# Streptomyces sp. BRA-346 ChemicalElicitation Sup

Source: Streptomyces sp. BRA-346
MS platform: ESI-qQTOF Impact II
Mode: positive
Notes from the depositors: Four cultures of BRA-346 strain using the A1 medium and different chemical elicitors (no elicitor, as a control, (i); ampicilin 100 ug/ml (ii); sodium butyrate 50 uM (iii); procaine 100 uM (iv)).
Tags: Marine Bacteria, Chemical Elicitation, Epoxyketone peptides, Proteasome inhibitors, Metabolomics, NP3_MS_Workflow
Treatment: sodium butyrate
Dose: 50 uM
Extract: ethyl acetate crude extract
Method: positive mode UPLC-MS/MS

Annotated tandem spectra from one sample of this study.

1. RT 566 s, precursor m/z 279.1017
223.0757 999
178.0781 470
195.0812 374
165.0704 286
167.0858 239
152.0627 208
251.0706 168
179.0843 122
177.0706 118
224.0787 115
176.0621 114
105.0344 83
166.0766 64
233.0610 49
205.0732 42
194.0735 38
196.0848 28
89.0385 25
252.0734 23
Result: C18H15O3+; most likely C18H14O3 as [M+H]+. No structure assigned.
Ranked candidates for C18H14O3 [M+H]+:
- 2-ethoxy-3-phenylnaphthalene-1,4-dione, CCOC1=C(c2ccccc2)C(=O)c2ccccc2C1=O (0.34)
- 2-ethoxy-6-phenylnaphthalene-1,4-dione, CCOC1=CC(=O)c2cc(-c3ccccc3)ccc2C1=O (0.12)
- 2-(4-ethoxyphenyl)naphthalene-1,4-dione, CCOc1ccc(C2=CC(=O)c3ccccc3C2=O)cc1 (0.05)
- 2-ethoxy-5-phenylnaphthalene-1,4-dione, CCOC1=CC(=O)c2c(cccc2-c2ccccc2)C1=O (0.03)
- something else (0.46)
Peaks:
- 251.0706 = C16H11O3+ (C2H4 lost)
- 233.0610 = C16H9O2+ (C2H6O lost)
- 223.0757 = C15H11O2+ (C3H4O lost)
- 195.0812 = C14H11O+ (C4H4O2 lost)
- 178.0781 = C14H10+•
- 177.0706 = C14H9+
- 176.0621 = C14H8+•
- 167.0858 = C13H11+
- 165.0704 = C13H9+
- 152.0627 = C12H8+•
- 105.0344 = C7H5O+

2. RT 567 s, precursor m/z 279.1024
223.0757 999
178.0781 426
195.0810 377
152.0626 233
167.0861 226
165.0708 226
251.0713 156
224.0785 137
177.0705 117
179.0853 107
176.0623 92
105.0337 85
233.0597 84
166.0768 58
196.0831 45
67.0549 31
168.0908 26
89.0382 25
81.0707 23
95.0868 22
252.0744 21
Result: C18H15O3+; most likely C18H14O3 as [M+H]+. No structure assigned.
Ranked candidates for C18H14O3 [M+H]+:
- 2-ethoxy-3-phenylnaphthalene-1,4-dione, CCOC1=C(c2ccccc2)C(=O)c2ccccc2C1=O (0.34)
- 2-ethoxy-6-phenylnaphthalene-1,4-dione, CCOC1=CC(=O)c2cc(-c3ccccc3)ccc2C1=O (0.12)
- 2-(4-ethoxyphenyl)naphthalene-1,4-dione, CCOc1ccc(C2=CC(=O)c3ccccc3C2=O)cc1 (0.05)
- 2-ethoxy-5-phenylnaphthalene-1,4-dione, CCOC1=CC(=O)c2c(cccc2-c2ccccc2)C1=O (0.03)
- something else (0.46)
Peaks:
- 251.0713 = C16H11O3+ (C2H4 lost)
- 233.0597 = C16H9O2+ (C2H6O lost)
- 223.0757 = C15H11O2+ (C3H4O lost)
- 195.0810 = C14H11O+ (C4H4O2 lost)
- 178.0781 = C14H10+•
- 177.0705 = C14H9+
- 167.0861 = C13H11+
- 165.0708 = C13H9+
- 152.0626 = C12H8+•
- 105.0337 = C7H5O+

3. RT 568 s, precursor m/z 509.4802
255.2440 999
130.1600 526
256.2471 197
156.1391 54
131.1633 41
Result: The ion is C30H61N4O2+.
Peaks:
- 255.2440 = C15H31N2O+
- 156.1391 = C9H18NO+
- 130.1600 = C8H20N+

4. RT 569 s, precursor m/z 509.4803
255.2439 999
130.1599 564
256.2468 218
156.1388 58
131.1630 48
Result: The ion is C30H61N4O2+.
Peaks:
- 255.2439 = C15H31N2O+
- 156.1388 = C9H18NO+
- 130.1599 = C8H20N+

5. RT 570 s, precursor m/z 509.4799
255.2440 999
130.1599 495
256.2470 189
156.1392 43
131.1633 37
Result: The ion is C30H61N4O2+.
Peaks:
- 255.2440 = C15H31N2O+
- 156.1392 = C9H18NO+
- 130.1599 = C8H20N+

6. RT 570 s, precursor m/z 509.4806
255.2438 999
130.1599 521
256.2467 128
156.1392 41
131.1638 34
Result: The ion is C30H61N4O2+.
Peaks:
- 255.2438 = C15H31N2O+
- 156.1392 = C9H18NO+
- 130.1599 = C8H20N+

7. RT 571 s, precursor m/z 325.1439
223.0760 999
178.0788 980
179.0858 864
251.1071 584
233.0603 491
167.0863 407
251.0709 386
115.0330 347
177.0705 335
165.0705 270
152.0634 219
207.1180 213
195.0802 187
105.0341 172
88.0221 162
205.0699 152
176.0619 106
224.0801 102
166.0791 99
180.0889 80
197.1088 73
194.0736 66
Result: The ion is C20H21O4+.
Peaks:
- 251.1071 = C17H15O2+ (C3H6O2 lost)
- 251.0709 = C16H11O3+ (C4H10O lost)
- 223.0760 = C15H11O2+
- 207.1180 = C16H15+
- 179.0858 = C14H11+
- 178.0788 = C14H10+•
- 177.0705 = C14H9+
- 167.0863 = C13H11+
- 165.0705 = C13H9+
- 152.0634 = C12H8+•
- 105.0341 = C7H5O+

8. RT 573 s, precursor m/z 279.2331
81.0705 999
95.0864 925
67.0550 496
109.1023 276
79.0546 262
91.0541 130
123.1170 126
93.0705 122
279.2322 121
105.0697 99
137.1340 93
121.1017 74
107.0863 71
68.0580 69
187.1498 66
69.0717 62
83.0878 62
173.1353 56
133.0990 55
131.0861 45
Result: The ion is C18H31O2+.
Peaks:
- 279.2322 = precursor
- 137.1340 = C10H17+
- 131.0861 = C10H11+
- 123.1170 = C9H15+
- 121.1017 = C9H13+
- 109.1023 = C8H13+
- 107.0863 = C8H11+
- 105.0697 = C8H9+
- 95.0864 = C7H11+
- 93.0705 = C7H9+
- 91.0541 = C7H7+
- 81.0705 = C6H9+
- 79.0546 = C6H7+
- 67.0550 = C5H7+

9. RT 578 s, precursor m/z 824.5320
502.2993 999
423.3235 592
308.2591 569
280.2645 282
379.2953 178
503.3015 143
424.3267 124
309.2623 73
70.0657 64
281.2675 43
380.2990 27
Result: No confident match or formula.

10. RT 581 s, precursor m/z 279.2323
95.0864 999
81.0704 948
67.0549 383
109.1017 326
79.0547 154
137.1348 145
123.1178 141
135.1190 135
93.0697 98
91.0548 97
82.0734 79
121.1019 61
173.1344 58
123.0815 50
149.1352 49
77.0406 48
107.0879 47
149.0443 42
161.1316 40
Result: The ion is C18H31O2+. Likely class: Fatty Acyls.
Peaks:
- 123.1178 = C9H15+
- 123.0815 = C8H11O+
- 121.1019 = C9H13+
- 109.1017 = C8H13+
- 95.0864 = C7H11+
- 93.0697 = C7H9+
- 91.0548 = C7H7+
- 81.0704 = C6H9+
- 79.0547 = C6H7+
- 67.0549 = C5H7+

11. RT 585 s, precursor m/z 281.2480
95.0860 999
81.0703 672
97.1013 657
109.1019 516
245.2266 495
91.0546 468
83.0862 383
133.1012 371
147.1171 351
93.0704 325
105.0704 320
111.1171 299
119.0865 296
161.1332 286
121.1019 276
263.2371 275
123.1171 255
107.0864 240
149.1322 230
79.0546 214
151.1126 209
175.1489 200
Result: The ion is C18H33O2+. Likely class: Fatty Acyls.
Peaks:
- 263.2371 = C18H31O+ (H2O lost)
- 245.2266 = C18H29+ (2 H2O lost)
- 151.1126 = C10H15O+
- 149.1322 = C11H17+
- 147.1171 = C11H15+
- 133.1012 = C10H13+
- 123.1171 = C9H15+
- 121.1019 = C9H13+
- 119.0865 = C9H11+
- 111.1171 = C8H15+
- 109.1019 = C8H13+
- 107.0864 = C8H11+
- 105.0704 = C8H9+
- 97.1013 = C7H13+
- 95.0860 = C7H11+
- 93.0704 = C7H9+
- 91.0546 = C7H7+
- 83.0862 = C6H11+
- 81.0703 = C6H9+
- 79.0546 = C6H7+

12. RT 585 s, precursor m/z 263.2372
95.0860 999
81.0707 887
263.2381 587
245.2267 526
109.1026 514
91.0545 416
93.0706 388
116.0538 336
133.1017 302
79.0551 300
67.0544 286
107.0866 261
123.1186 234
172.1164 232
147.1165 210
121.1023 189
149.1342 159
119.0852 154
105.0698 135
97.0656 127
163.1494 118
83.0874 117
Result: The ion is C18H31O+. Likely class: Fatty Acyls.
Peaks:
- 263.2381 = precursor
- 245.2267 = C18H29+ (H2O lost)
- 163.1494 = C12H19+
- 149.1342 = C11H17+
- 133.1017 = C10H13+
- 121.1023 = C9H13+
- 119.0852 = C9H11+
- 109.1026 = C8H13+
- 107.0866 = C8H11+
- 105.0698 = C8H9+
- 97.0656 = C6H9O+
- 95.0860 = C7H11+
- 93.0706 = C7H9+
- 91.0545 = C7H7+
- 81.0707 = C6H9+
- 79.0551 = C6H7+
- 67.0544 = C5H7+
